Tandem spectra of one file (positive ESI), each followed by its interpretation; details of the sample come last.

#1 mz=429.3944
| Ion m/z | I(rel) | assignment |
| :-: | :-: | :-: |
| 57.0729 | 21 |  |
| 59.0621 | 25 |  |
| 67.0560 | 42 |  |
| 81.0714 | 31 |  |
| 109.1007 | 650 | C8H13+ |
| 123.1191 | 22 |  |
| 127.1113 | 149 | C8H15O+ |
| 180.9929 | 37 |  |
| 267.2711 | 22 |  |
| 393.3729 | 465 | C26H49O2+ |
| 411.3815 | 999 | C26H51O3+ |
| 412.3834 | 24 |  |
| 429.3880 | 275 |  |
Call: Likely formula C26H52O4 ([M+H]+, ion C26H53O4+). Class: Fatty Acyls. Confidence 1.00. It comes off at 4.6 min.

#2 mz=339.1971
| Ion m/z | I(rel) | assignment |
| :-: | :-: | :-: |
| 59.0621 | 26 |  |
| 133.0641 | 354 | C9H9O+ |
| 189.1268 | 999 | C13H17O+ |
| 256.9608 | 64 |  |
| 321.2721 | 56 |  |
| 339.1939 | 104 | C22H27O3+ precursor |
Call: Composition C22H27O3+; not identified further. Confidence 0.99. It comes off at 1.6 min.

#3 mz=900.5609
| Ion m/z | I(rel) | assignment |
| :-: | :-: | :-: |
| 623.5034 | 999 |  |
| 883.5345 | 180 | C47H80O13P+ |
Call: Fragments are those of a phosphatidylinositol. Mass fits PI 38:6, C47H79O13P, as [M+NH4]+. Only the total of carbons and double bonds is known. It comes off at 5.2 min.

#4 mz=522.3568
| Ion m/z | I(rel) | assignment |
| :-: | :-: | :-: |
| 125.0004 | 27 |  |
| 184.0730 | 999 | C5H15NO4P+ |
| 185.0757 | 445 |  |
| 186.0770 | 310 |  |
| 504.3333 | 177 |  |
| 505.2429 | 22 |  |
Call: Composition C26H53NO7P+; not identified further. Class: Glycerophospholipids. Confidence 1.00. It comes off at 1.2 min.

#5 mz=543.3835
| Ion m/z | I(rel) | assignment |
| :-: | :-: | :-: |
| 149.0738 | 69 | C5H13N2OS+ |
| 261.1277 | 25 |  |
| 294.2791 | 45 | C19H36NO+ |
| 336.2900 | 165 | C21H38NO2+ |
| 413.3199 | 999 | C23H45N2O2S+ |
| 525.3719 | 535 | C29H53N2O4S+ |
| 543.3810 | 393 | C29H55N2O5S+ precursor |
Call: Likely formula C29H54N2O5S ([M+H]+, ion C29H55N2O5S+). Class: Fatty Acyls. Confidence 0.95. It comes off at 3.2 min.
Structure candidates for C29H54N2O5S [M+H]+, most likely first: 17% CCCCCCCCC=CCCCCCCCC(=O)SCCNC(=O)CCNC(=O)C(O)C(C)(C)CO (in silico) | 83% not listed

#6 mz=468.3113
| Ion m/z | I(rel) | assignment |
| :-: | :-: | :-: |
| 133.0657 | 32 | C9H9O+ |
| 133.0839 | 52 |  |
| 283.1776 | 182 |  |
| 296.2907 | 38 |  |
| 301.1766 | 70 | C12H30O6P+ |
| 308.2982 | 39 |  |
| 327.2912 | 605 | C20H39O3+ |
| 407.2483 | 29 |  |
| 433.3411 | 23 |  |
| 433.3696 | 19 |  |
| 450.3047 | 172 |  |
| 451.3527 | 27 |  |
| 451.3854 | 76 |  |
| 468.3156 | 999 |  |
Call: [M+H]+ of LPE 17:0, C22H46NO7P (rule-based lipid annotation). Branching and the place of the chain on the backbone are not determined. It comes off at 2.1 min.

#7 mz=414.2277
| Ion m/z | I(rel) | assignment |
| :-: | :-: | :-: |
| 107.0859 | 44 | C8H11+ |
| 119.0855 | 747 | C9H11+ |
| 129.0546 | 39 |  |
| 133.0647 | 64 | C9H9O+ |
| 135.0793 | 188 |  |
| 159.1157 | 33 |  |
| 199.1096 | 32 |  |
| 207.1007 | 46 | C12H15O3+ |
| 217.1216 | 31 |  |
| 247.1340 | 48 | C15H19O3+ |
| 263.1266 | 284 | C15H19O4+ |
| 397.2020 | 999 | C24H29O5+ |
| 414.2272 | 513 | C24H32NO5+ precursor |
Call: Composition C24H32NO5+; not identified further. Confidence 0.99. It comes off at 0.9 min.

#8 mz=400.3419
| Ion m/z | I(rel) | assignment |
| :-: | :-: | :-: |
| 60.0833 | 23 |  |
| 85.0298 | 169 |  |
| 144.1022 | 28 | C7H14NO2+ |
| 239.2370 | 45 | C16H31O+ |
| 257.2474 | 8 |  |
| 341.2696 | 196 | C20H37O4+ |
| 400.3424 | 999 | C23H46NO4+ precursor |
Call: Composition C23H46NO4+; not identified further. Class: Fatty Acyls. Confidence 1.00. It comes off at 1.6 min.

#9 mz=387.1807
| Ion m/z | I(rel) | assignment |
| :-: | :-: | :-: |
| 93.0711 | 22 |  |
| 105.0706 | 988 | C8H9+ |
| 119.0488 | 29 |  |
| 121.0653 | 145 | C8H9O+ |
| 129.0532 | 24 |  |
| 147.0648 | 30 |  |
| 267.1225 | 55 | C14H19O5+ |
| 281.1016 | 38 |  |
| 369.1714 | 26 |  |
| 387.1806 | 999 | C22H27O6+ precursor |
Call: Composition C22H27O6+; not identified further. Confidence 0.99. It comes off at 0.5 min.

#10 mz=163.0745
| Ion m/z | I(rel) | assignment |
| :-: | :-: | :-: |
| 51.0260 | 56 |  |
| 55.0556 | 16 |  |
| 77.0401 | 399 |  |
| 91.0555 | 65 |  |
| 93.0715 | 21 |  |
| 102.9683 | 17 |  |
| 103.0912 | 22 |  |
| 105.0337 | 733 | C7H5O+ |
| 105.0693 | 28 |  |
| 115.0545 | 20 |  |
| 117.0712 | 18 |  |
| 121.0648 | 57 | C8H9O+ |
| 145.0635 | 39 |  |
| 163.0747 | 999 | C10H11O2+ precursor |
Call: Composition C10H11O2+; not identified further. May be an in-source fragment. Confidence 0.96. It comes off at 0.5 min.

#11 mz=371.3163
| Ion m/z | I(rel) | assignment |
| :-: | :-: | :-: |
| 55.0571 | 23 |  |
| 57.0730 | 29 |  |
| 59.0639 | 46 |  |
| 71.0859 | 54 | C5H11+ |
| 83.0507 | 36 |  |
| 101.0591 | 126 | C5H9O2+ |
| 111.0446 | 274 | C6H7O2+ |
| 129.0543 | 970 | C6H9O3+ |
| 147.0648 | 261 | C6H11O4+ |
| 241.1814 | 240 | C14H25O3+ |
| 259.1906 | 321 | C14H27O4+ |
| 353.2794 | 24 |  |
| 354.3426 | 20 |  |
| 371.3184 | 999 | C22H43O4+ precursor |
Call: Composition C22H43O4+; not identified further. Class: Fatty Acyls. Confidence 1.00. It comes off at 4.2 min.

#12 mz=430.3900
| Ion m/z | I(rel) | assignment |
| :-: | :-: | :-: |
| 98.0979 | 9 |  |
| 156.1389 | 29 | C9H18NO+ |
| 174.1484 | 105 | C9H20NO2+ |
| 297.2790 | 107 | C19H37O2+ |
| 395.3483 | 10 |  |
| 412.3766 | 13 | C25H50NO3+ |
| 413.3583 | 14 |  |
| 430.3888 | 999 | C25H52NO4+ precursor |
Call: Likely formula C25H51NO4 ([M+H]+, ion C25H52NO4+). Class: Fatty Acyls. Confidence 0.98. It comes off at 4.1 min.
Structure candidates for C25H51NO4 [M+H]+, most likely first: 17% CCCCCCCCCCCCCCCC(=O)OC(C)CN(CC(C)O)CC(C)O (in silico) | 83% not listed

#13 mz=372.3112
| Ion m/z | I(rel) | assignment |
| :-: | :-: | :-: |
| 81.0719 | 81 |  |
| 95.0859 | 84 | C7H11+ |
| 121.1005 | 77 | C9H13+ |
| 123.1169 | 75 | C9H15+ |
| 135.1165 | 82 | C10H15+ |
| 147.1167 | 88 | C11H15+ |
| 245.2264 | 555 | C18H29+ |
| 263.2361 | 999 | C18H31O+ |
| 281.2500 | 87 |  |
| 337.2740 | 788 | C21H37O3+ |
| 337.3067 | 132 |  |
| 355.1063 | 82 |  |
| 355.2854 | 729 | C21H39O4+ |
| 372.3127 | 762 | C21H42NO4+ precursor |
Call: Composition C21H42NO4+; not identified further. Class: Fatty Acyls. Confidence 1.00. It comes off at 2.3 min.

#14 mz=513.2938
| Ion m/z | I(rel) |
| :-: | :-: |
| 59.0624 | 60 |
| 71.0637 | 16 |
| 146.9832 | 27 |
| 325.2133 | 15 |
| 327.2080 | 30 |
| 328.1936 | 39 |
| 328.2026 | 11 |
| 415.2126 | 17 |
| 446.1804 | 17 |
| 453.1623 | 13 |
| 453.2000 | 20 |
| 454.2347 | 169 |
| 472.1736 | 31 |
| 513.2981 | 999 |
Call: Not annotated. It comes off at 1.3 min.

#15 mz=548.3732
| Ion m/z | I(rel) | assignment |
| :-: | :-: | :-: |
| 104.1079 | 10 |  |
| 119.0860 | 75 | C9H11+ |
| 133.0661 | 15 |  |
| 184.0726 | 327 | C5H15NO4P+ |
| 263.1295 | 19 | C15H19O4+ |
| 307.1158 | 13 |  |
| 397.2028 | 37 |  |
| 407.3111 | 10 |  |
| 411.1828 | 29 |  |
| 489.2422 | 73 |  |
| 530.3502 | 30 |  |
| 531.2746 | 338 |  |
| 531.3564 | 11 |  |
| 548.3714 | 999 | C28H55NO7P+ precursor |
Call: LPC 20:2, C28H54NO7P, [M+H]+; lysophosphatidylcholine by its class-specific fragments. The chain is known only by its carbons and double bonds. It comes off at 1.9 min.

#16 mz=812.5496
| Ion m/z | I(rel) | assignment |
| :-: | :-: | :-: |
| 184.0733 | 36 |  |
| 337.2749 | 174 | C21H37O3+ |
| 339.2892 | 997 | C21H39O3+ |
| 359.2571 | 669 | C23H35O3+ |
| 361.2715 | 137 |  |
| 623.4989 | 73 |  |
| 759.4929 | 21 |  |
| 777.5075 | 138 | C44H74O9P+ |
| 794.5664 | 57 |  |
| 795.5143 | 612 | C44H76O10P+ |
| 812.5413 | 999 | C44H79NO10P+ precursor |
Call: Best ion formula, uncertain: C44H79NO10P+. It comes off at 4.8 min.

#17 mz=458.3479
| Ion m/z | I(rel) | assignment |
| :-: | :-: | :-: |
| 119.0871 | 24 |  |
| 121.0630 | 38 |  |
| 133.0849 | 51 |  |
| 165.0898 | 37 |  |
| 209.1161 | 34 |  |
| 247.2056 | 34 | C17H27O+ |
| 291.2322 | 45 |  |
| 315.1797 | 266 | C16H27O6+ |
| 400.3415 | 263 | C23H46NO4+ |
| 409.2970 | 24 | C24H41O5+ |
| 423.3258 | 41 |  |
| 441.2288 | 27 |  |
| 441.3224 | 583 | C25H45O6+ |
| 458.3504 | 999 | C25H48NO6+ precursor |
Call: Composition C25H48NO6+; not identified further. Class: Benzene and substituted derivatives. Confidence 0.99. It comes off at 1.5 min.

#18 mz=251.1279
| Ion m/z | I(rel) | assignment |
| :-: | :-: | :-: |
| 105.0704 | 87 | C8H9+ |
| 107.0833 | 21 |  |
| 133.0645 | 999 | C9H9O+ |
| 149.0236 | 228 | C8H5O3+ |
| 177.0545 | 47 | C10H9O3+ |
| 195.0647 | 23 |  |
| 233.1901 | 30 |  |
| 251.1283 | 418 | C14H19O4+ precursor |
Call: Best ion formula, uncertain: C14H19O4+. Class: Benzene and substituted derivatives. Confidence 0.81. It comes off at 0.9 min.

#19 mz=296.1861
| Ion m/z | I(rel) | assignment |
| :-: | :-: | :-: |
| 121.0279 | 27 |  |
| 149.0226 | 999 | C8H5O3+ |
| 205.0848 | 220 |  |
| 279.1586 | 263 | C16H23O4+ |
Call: Composition C16H26NO4+; not identified further. Another ion of the same compound would help confirm this. Confidence 0.94. It comes off at 2.4 min.

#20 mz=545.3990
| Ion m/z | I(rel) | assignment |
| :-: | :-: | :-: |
| 149.0724 | 34 |  |
| 261.1262 | 27 |  |
| 267.2660 | 31 |  |
| 338.3053 | 204 | C21H40NO2+ |
| 415.3346 | 999 |  |
| 527.3885 | 461 | C29H55N2O4S+ |
| 545.3963 | 975 | C29H57N2O5S+ precursor |
Call: Likely formula C29H56N2O5S ([M+H]+, ion C29H57N2O5S+). Class: Fatty Acyls. Confidence 0.94. It comes off at 4.1 min.
Structure candidates for C29H56N2O5S [M+H]+, most likely first: 17% CCCCCCCCCCCCCCCCCC(=O)SCCNC(=O)CCNC(=O)C(O)C(C)(C)CO (in silico) | 83% not listed

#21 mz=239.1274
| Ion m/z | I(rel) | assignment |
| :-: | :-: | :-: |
| 59.0510 | 97 |  |
| 77.0394 | 72 | C6H5+ |
| 105.0338 | 476 | C7H5O+ |
| 117.0906 | 45 | C6H13O2+ |
| 161.1322 | 22 |  |
| 163.0752 | 999 | C10H11O2+ |
| 207.1380 | 25 |  |
| 221.1519 | 37 |  |
| 239.1294 | 254 | C13H19O4+ precursor |
Call: Likely formula C13H18O4 ([M+H]+, ion C13H19O4+). Class: Benzene and substituted derivatives. Confidence 0.96. It comes off at 0.5 min.
Structure candidates for C13H18O4 [M+H]+, most likely first: 30% 1-(2-hydroxypropoxy)propan-2-yl benzoate, CC(O)COCC(C)OC(=O)c1ccccc1 | 12% 3-(3-hydroxypropoxy)propyl benzoate, O=C(OCCCOCCCO)c1ccccc1 | 6% 2-(2-hydroxypropoxy)propyl benzoate, CC(O)COC(C)COC(=O)c1ccccc1 | 6% 1-(1-hydroxypropan-2-yloxy)propan-2-yl benzoate, CC(CO)OCC(C)OC(=O)c1ccccc1 | 3% 2-(1-hydroxypropan-2-yloxy)propyl benzoate, CC(CO)OC(C)COC(=O)c1ccccc1 | 43% not listed

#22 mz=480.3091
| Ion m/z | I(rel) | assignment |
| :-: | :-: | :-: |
| 62.0618 | 21 |  |
| 104.1068 | 28 |  |
| 184.0709 | 31 |  |
| 240.0999 | 24 |  |
| 265.2489 | 24 |  |
| 308.2945 | 77 | C20H38NO+ |
| 339.2888 | 999 | C21H39O3+ |
| 419.2519 | 44 |  |
| 462.2958 | 361 | C23H45NO6P+ |
Call: lysophosphatidylethanolamine; LPE 18:1; C23H46NO7P; [M+H]+. The chain is known only by its carbons and double bonds. It comes off at 1.9 min.

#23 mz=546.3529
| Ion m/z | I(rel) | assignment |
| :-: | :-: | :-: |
| 104.1073 | 110 | C5H14NO+ |
| 146.9812 | 46 | C2H5NaO4P+ |
| 341.3055 | 84 | C21H41O3+ |
| 443.2573 | 19 |  |
| 487.2804 | 817 | C23H45NaO7P+ |
| 544.6202 | 18 |  |
| 546.3537 | 999 | C26H54NNaO7P+ precursor |
Call: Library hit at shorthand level: LPC 18:0 | C26H54NO7P | [M+Na]+. Belongs to lysophosphatidylcholine. It comes off at 2.4 min.

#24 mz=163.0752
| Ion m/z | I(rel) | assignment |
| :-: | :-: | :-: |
| 51.0283 | 38 |  |
| 77.0396 | 413 | C6H5+ |
| 79.0574 | 20 |  |
| 105.0335 | 889 | C7H5O+ |
| 163.0754 | 999 | C10H11O2+ precursor |
Call: Composition C10H11O2+; not identified further. Confidence 1.00. It comes off at 0.9 min.
Structure candidates, most likely first: 32% Allyl benzoate, C=CCOC(=O)c1ccccc1 as [M+H]+ | 7% Benzoylacetone, CC(=O)CC(=O)c1ccccc1 as [M+H]+ | 4% cyclopropyl benzoate, O=C(OC1CC1)c1ccccc1 as [M+H]+ | 3% 3-hydroxypropyl benzoate, O=C(OCCCO)c1ccccc1 as [M+H-H2O]+ | 3% 2-hydroxypropyl benzoate, CC(O)COC(=O)c1ccccc1 as [M+H-H2O]+ | 51% not listed

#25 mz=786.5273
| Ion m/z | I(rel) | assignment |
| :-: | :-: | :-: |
| 184.0729 | 75 |  |
| 313.2711 | 50 |  |
| 333.2437 | 28 |  |
| 597.4869 | 930 |  |
| 601.5203 | 28 |  |
| 603.4540 | 28 |  |
| 643.4738 | 85 |  |
| 644.4641 | 33 |  |
| 644.4896 | 62 |  |
| 645.4761 | 999 | C39H65O7+ |
| 727.4172 | 60 |  |
| 728.5133 | 138 |  |
| 768.5446 | 52 |  |
| 769.4974 | 96 |  |
Call: Level 3: PG 36:5 | C42H73O10P | [M+NH4]+. Only the total of carbons and double bonds is known. It comes off at 5.1 min.

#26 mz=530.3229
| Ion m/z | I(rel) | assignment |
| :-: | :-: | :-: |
| 119.0895 | 19 |  |
| 177.0914 | 14 | C11H13O2+ |
| 227.1039 | 14 | C8H20O5P+ |
| 315.2621 | 15 |  |
| 358.3110 | 37 | C24H40NO+ |
| 379.1913 | 74 |  |
| 389.3068 | 331 | C25H41O3+ |
| 441.2326 | 32 |  |
| 469.2621 | 17 |  |
| 474.1251 | 14 |  |
| 489.2050 | 21 |  |
| 512.3170 | 107 | C27H47NO6P+ |
| 513.2634 | 74 |  |
| 530.3190 | 999 | C27H49NO7P+ precursor |
Call: lysophosphatidylethanolamine; LPE 22:4; C27H48NO7P; [M+H]+. The chain is known only by its carbons and double bonds. It comes off at 1.9 min.

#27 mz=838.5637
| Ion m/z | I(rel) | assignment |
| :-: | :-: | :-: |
| 184.0732 | 25 |  |
| 339.2886 | 999 | C21H39O3+ |
| 385.2728 | 715 |  |
| 649.5195 | 235 |  |
| 653.5462 | 30 |  |
| 697.5121 | 27 |  |
| 780.5330 | 31 |  |
| 785.5153 | 26 |  |
| 803.5261 | 128 | C46H76O9P+ |
| 821.5270 | 529 |  |
Call: Best ion formula, uncertain: C46H81NO10P+. It comes off at 5.1 min.

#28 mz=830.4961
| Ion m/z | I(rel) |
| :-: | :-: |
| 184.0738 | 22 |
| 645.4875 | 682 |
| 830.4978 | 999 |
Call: PS 40:9, C46H72NO10P, [M+H]+; phosphatidylserine by its class-specific fragments. It comes off at 4.5 min.

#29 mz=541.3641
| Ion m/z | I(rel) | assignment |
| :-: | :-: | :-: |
| 59.0632 | 31 |  |
| 149.0731 | 84 |  |
| 292.2674 | 20 |  |
| 316.2643 | 27 |  |
| 317.2503 | 27 |  |
| 327.1993 | 21 |  |
| 334.2743 | 134 | C21H36NO2+ |
| 411.3009 | 999 | C26H39N2O2+ |
| 417.2134 | 24 |  |
| 481.2524 | 20 |  |
| 523.3572 | 487 | C29H51N2O4S+ |
| 524.4088 | 41 |  |
| 541.3660 | 579 | C29H53N2O5S+ precursor |
Call: Likely formula C29H52N2O5S ([M+H]+, ion C29H53N2O5S+). Class: Fatty Acyls. Confidence 0.92. It comes off at 2.7 min.
Structure candidates for C29H52N2O5S [M+H]+, most likely first: 20% CCCCCC=CCC=CCCCCCCCC(=O)SCCNC(=O)CCNC(=O)C(O)C(C)(C)CO (in silico) | 80% not listed

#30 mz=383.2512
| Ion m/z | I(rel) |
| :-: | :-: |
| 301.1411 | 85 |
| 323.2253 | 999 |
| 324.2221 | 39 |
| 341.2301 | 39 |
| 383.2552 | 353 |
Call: No confident match or formula. It comes off at 3.2 min.

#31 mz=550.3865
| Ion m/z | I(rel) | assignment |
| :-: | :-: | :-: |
| 104.1076 | 29 | C5H14NO+ |
| 119.0860 | 40 | C9H11+ |
| 120.0888 | 25 |  |
| 135.0724 | 7 |  |
| 184.0730 | 134 | C5H15NO4P+ |
| 263.1285 | 9 |  |
| 264.1342 | 13 |  |
| 399.2129 | 16 |  |
| 413.1781 | 8 |  |
| 532.2764 | 15 |  |
| 532.3748 | 75 | C28H55NO6P+ |
| 533.2816 | 357 |  |
| 550.3865 | 999 | C28H57NO7P+ precursor |
Call: Fragments are those of a lysophosphatidylcholine. Mass fits LPC 20:1, C28H56NO7P, as [M+H]+. It comes off at 2.6 min.

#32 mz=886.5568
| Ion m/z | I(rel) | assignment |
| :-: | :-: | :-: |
| 385.2741 | 797 | C25H37O3+ |
| 387.2902 | 999 | C25H39O3+ |
| 697.5211 | 39 |  |
| 851.5159 | 98 |  |
| 869.5317 | 432 | C50H78O10P+ |
| 886.5579 | 604 | C50H81NO10P+ precursor |
Call: Likely formula C50H77O10P ([M+NH4]+, ion C50H81NO10P+). Class: Glycerophospholipids. Confidence 0.98. It comes off at 4.7 min.

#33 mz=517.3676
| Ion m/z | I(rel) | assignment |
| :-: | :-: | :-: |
| 149.0734 | 71 |  |
| 239.2369 | 36 |  |
| 261.1287 | 33 |  |
| 268.2657 | 20 |  |
| 310.2738 | 200 | C19H36NO2+ |
| 387.3052 | 999 | C21H43N2O2S+ |
| 499.3573 | 555 | C27H51N2O4S+ |
| 517.3671 | 390 | C27H53N2O5S+ precursor |
Call: Likely formula C27H52N2O5S ([M+H]+, ion C27H53N2O5S+). Class: Fatty Acyls. Confidence 0.95. It comes off at 3.2 min.
Structure candidates for C27H52N2O5S [M+H]+, most likely first: 17% CCCCCCCCCCCCCCCC(=O)SCCNC(=O)CCNC(=O)C(O)C(C)(C)CO (in silico) | 83% not listed

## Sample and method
Source: Mus musculus
Material: tibialis anterior skeletal muscle
Method: positive mode
Genotype: mdx/mTR mutant
Health: muscular dystrophy model
Project: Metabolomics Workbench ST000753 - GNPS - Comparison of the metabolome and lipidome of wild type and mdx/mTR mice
